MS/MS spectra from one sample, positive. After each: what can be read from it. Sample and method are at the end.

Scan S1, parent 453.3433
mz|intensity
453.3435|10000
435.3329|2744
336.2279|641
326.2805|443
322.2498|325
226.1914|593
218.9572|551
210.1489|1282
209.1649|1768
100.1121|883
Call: Ion formula C24H45N4O4+; adduct and structure open. Likely class: Lactams. Estimated probability 0.98. It comes off at 12.2 min.
Peak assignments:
  m/z 453.3435 C24H45N4O4+ precursor
  m/z 435.3329 C24H43N4O3+
  m/z 336.2279 C18H30N3O3+
  m/z 326.2805 C18H36N3O2+
  m/z 322.2498 C18H32N3O2+
  m/z 226.1914 C12H24N3O+
  m/z 210.1489 C12H20NO2+
  m/z 209.1649 C12H21N2O+
  m/z 100.1121 C6H14N+

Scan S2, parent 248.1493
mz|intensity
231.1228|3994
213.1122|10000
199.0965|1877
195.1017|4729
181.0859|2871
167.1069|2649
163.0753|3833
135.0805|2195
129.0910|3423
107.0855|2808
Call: Likely formula C11H18O5 ([M+NH4]+, ion C11H22NO5+). Estimated probability 0.97. It comes off at 12.2 min.
Peak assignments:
  m/z 231.1228 C11H19O5+
  m/z 213.1122 C11H17O4+
  m/z 199.0965 C10H15O4+
  m/z 195.1017 C11H15O3+
  m/z 181.0859 C10H13O3+
  m/z 167.1069 C10H15O2+
  m/z 163.0753 C10H11O2+
  m/z 135.0805 C9H11O+
  m/z 129.0910 C7H13O2+
  m/z 107.0855 C8H11+

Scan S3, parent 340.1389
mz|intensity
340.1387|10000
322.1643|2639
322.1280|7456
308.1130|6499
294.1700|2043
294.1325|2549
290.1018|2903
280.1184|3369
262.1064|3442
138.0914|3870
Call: Likely formula C16H21NO7 ([M+H]+, ion C16H22NO7+). Estimated probability 0.84. It comes off at 12.2 min.
Peak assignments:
  m/z 340.1387 C16H22NO7+ precursor
  m/z 322.1280 C16H20NO6+
  m/z 308.1130 C15H18NO6+
  m/z 290.1018 C15H16NO5+
  m/z 280.1184 C14H18NO5+
  m/z 138.0914 C8H12NO+

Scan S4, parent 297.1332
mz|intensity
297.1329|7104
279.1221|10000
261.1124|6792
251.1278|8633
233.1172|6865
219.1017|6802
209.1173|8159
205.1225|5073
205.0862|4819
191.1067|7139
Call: Likely formula C15H20O6 ([M+H]+, ion C15H21O6+). Estimated probability 0.93. It comes off at 12.2 min.
Peak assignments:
  m/z 297.1329 C15H21O6+ precursor
  m/z 279.1221 C15H19O5+
  m/z 261.1124 C15H17O4+
  m/z 251.1278 C14H19O4+
  m/z 233.1172 C14H17O3+
  m/z 219.1017 C13H15O3+
  m/z 209.1173 C12H17O3+
  m/z 205.1225 C13H17O2+
  m/z 205.0862 C12H13O3+
  m/z 191.1067 C12H15O2+

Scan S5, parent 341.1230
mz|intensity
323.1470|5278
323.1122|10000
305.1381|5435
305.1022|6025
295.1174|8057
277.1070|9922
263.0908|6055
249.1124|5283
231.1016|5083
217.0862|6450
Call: No annotation. It comes off at 12.2 min.

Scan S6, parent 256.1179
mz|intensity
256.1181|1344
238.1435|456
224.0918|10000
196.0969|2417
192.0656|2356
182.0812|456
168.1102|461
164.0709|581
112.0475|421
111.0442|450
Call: Likely formula C12H17NO5 ([M+H]+, ion C12H18NO5+). Estimated probability 0.93. It comes off at 12.3 min.
Candidates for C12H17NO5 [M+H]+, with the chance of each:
  COC(=O)CCC1(C)C=C(CC(=O)OC)NC1=O (8%)
  COC(=O)C=C1CNC(=O)C1(C)CCC(=O)OC (6%)
  COC(=O)CCC1C(=O)NC2(C)OC(=O)CC12C (4%)
  not listed (82%)
Peak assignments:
  m/z 256.1181 C12H18NO5+ precursor
  m/z 224.0918 C11H14NO4+
  m/z 196.0969 C10H14NO3+
  m/z 192.0656 C10H10NO3+
  m/z 182.0812 C9H12NO3+
  m/z 164.0709 C9H10NO2+
  m/z 111.0442 C6H7O2+

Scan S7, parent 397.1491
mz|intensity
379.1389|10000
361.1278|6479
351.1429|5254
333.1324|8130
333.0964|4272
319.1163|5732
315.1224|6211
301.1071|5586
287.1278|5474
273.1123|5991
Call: Likely formula C19H24O9 ([M+H]+, ion C19H25O9+). Estimated probability 0.95. It comes off at 12.3 min.
Peak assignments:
  m/z 379.1389 C19H23O8+
  m/z 361.1278 C19H21O7+
  m/z 333.0964 C17H17O7+
  m/z 315.1224 C18H19O5+
  m/z 301.1071 C17H17O5+
  m/z 287.1278 C17H19O4+
  m/z 273.1123 C16H17O4+

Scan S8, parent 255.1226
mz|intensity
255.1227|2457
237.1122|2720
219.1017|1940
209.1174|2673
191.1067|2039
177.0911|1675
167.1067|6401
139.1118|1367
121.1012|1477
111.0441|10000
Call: Ion formula C13H19O5+; adduct and structure open. Estimated probability 0.99. It comes off at 12.3 min.
Peak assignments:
  m/z 255.1227 C13H19O5+ precursor
  m/z 237.1122 C13H17O4+
  m/z 219.1017 C13H15O3+
  m/z 209.1174 C12H17O3+
  m/z 191.1067 C12H15O2+
  m/z 177.0911 C11H13O2+
  m/z 167.1067 C10H15O2+
  m/z 139.1118 C9H15O+
  m/z 121.1012 C9H13+
  m/z 111.0441 C6H7O2+

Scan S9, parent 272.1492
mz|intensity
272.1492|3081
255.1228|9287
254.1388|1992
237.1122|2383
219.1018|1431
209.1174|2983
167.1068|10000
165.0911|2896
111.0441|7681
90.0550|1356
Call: Ion formula C13H22NO5+; adduct and structure open. Estimated probability 1.00. It comes off at 12.3 min.
Peak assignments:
  m/z 272.1492 C13H22NO5+ precursor
  m/z 255.1228 C13H19O5+
  m/z 254.1388 C13H20NO4+
  m/z 237.1122 C13H17O4+
  m/z 219.1018 C13H15O3+
  m/z 209.1174 C12H17O3+
  m/z 167.1068 C10H15O2+
  m/z 165.0911 C10H13O2+
  m/z 111.0441 C6H7O2+

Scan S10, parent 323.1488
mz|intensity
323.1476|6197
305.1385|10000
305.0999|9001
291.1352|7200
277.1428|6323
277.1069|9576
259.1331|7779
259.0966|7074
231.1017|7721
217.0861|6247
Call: Ion formula C17H23O6+; adduct and structure open. Estimated probability 1.00. Co-elutes with S5, which gives this ion as a fragment: possibly formed in the source. It comes off at 12.3 min.
Peak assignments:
  m/z 323.1476 C17H23O6+ precursor
  m/z 305.1385 C17H21O5+
  m/z 277.1428 C16H21O4+
  m/z 277.1069 C15H17O5+
  m/z 259.1331 C16H19O3+
  m/z 259.0966 C15H15O4+
  m/z 231.1017 C14H15O3+
  m/z 217.0861 C13H13O3+

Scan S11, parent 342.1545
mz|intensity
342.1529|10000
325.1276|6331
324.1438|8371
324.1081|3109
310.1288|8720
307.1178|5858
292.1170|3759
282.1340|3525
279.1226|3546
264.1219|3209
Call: Ion formula C16H24NO7+; adduct and structure open. Estimated probability 0.99. It comes off at 12.4 min.
Peak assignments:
  m/z 342.1529 C16H24NO7+ precursor
  m/z 325.1276 C16H21O7+
  m/z 324.1438 C16H22NO6+
  m/z 310.1288 C15H20NO6+
  m/z 307.1178 C16H19O6+
  m/z 282.1340 C14H20NO5+
  m/z 279.1226 C15H19O5+

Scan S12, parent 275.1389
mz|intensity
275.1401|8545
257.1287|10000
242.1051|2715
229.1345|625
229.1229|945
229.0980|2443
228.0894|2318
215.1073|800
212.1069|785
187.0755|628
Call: Likely formula C15H18N2O3 ([M+H]+, ion C15H19N2O3+). Estimated probability 0.85. It comes off at 12.4 min.
Peak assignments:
  m/z 275.1401 C15H19N2O3+ precursor
  m/z 257.1287 C15H17N2O2+
  m/z 242.1051 C14H14N2O2+•
  m/z 229.1345 C14H17N2O+
  m/z 229.0980 C13H13N2O2+
  m/z 228.0894 C13H12N2O2+•
  m/z 215.1073 C14H15O2+
  m/z 212.1069 C14H14NO+
  m/z 187.0755 C12H11O2+

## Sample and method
Source given for the study: environmental samples
Study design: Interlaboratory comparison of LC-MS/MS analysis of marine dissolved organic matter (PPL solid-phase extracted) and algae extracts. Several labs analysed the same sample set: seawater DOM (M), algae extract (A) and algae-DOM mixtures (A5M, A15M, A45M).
Preparation in this study: PPL solid-phase extraction of DOM; reversed-phase LC-MS/MS, mostly positive mode, on Orbitrap instruments (Q Exactive, Q Exactive HF, LTQ Orbitrap Elite, ID-X).
Sample metadata: material: algae extract 5% in marine DOM; method: laboratory 24; extract: PPL solid-phase extraction
Dataset: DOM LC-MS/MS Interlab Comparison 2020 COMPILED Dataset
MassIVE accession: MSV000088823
